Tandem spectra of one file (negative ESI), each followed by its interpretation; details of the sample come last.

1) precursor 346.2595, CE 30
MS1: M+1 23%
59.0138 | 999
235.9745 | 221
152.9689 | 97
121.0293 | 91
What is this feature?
Ion formula C18H36NO5-; adduct and structure open. (p = 0.98). RT 22.3 min.
Ranked candidates for C16H33NO3 [M+CH3COO]-: Lauryl diethanolamide, CCCCCCCCCCCC(=O)N(CCO)CCO (0.28); N-[2-(2-hydroxyethoxy)ethyl]dodecanamide, CCCCCCCCCCCC(=O)NCCOCCO (0.04); other (0.68)
Peak assignments: m/z 59.0138 C2H3O2-; m/z 121.0293 C7H5O2-

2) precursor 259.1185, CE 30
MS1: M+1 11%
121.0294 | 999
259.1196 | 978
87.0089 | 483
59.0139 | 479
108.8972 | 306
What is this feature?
Ion formula C12H19O6-; adduct and structure open. (p = 0.94). RT 22.4 min.
Peak assignments: m/z 59.0139 C2H3O2-; m/z 87.0089 C3H3O3- (loss of C9H16O3); m/z 121.0294 C7H5O2- (loss of C5H14O4); m/z 259.1196 C12H19O6- precursor

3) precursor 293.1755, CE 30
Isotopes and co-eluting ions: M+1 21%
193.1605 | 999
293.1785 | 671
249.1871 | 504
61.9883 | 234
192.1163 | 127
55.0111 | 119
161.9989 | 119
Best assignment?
Unknown. RT 22.4 min.

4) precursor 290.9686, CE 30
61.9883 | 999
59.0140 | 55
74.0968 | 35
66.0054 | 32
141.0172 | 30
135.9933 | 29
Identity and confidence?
No confident match or formula. RT 22.5 min.

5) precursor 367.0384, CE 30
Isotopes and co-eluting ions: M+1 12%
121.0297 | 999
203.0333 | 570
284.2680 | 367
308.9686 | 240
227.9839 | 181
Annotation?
No annotation. RT 22.5 min.

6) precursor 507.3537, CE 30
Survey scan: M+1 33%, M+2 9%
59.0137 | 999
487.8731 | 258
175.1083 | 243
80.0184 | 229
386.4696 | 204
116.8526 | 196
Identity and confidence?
No confident match or formula. RT 22.3 min.

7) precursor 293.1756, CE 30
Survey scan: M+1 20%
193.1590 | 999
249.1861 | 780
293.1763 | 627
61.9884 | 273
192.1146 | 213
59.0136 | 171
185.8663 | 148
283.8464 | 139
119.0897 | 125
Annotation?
Ion formula C17H25O4-; adduct and structure open. (p = 0.99). RT 22.5 min.
Peak assignments: m/z 59.0136 C2H3O2-; m/z 192.1146 C12H16O2-•; m/z 193.1590 C13H21O- (loss of C4H4O3); m/z 249.1861 C16H25O2- (loss of CO2); m/z 293.1763 C17H25O4- precursor

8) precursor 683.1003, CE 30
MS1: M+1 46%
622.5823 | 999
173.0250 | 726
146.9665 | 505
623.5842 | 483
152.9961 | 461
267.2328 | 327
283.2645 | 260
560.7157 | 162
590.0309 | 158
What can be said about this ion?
Unassigned. RT 22.4 min.

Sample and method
Organism: Caenorhabditis elegans
Acquired on: Thermo Orbitrap ID-X Tribrid
Time: day 1 adult
Material: whole worms (day 1 adults)
Method: negative mode lipidomics, C18
Medium: NGM plates with OP50, 51 mM NaCl
Genotype: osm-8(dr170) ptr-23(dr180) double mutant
Sample: sample source: C.Elegans tissue
Title: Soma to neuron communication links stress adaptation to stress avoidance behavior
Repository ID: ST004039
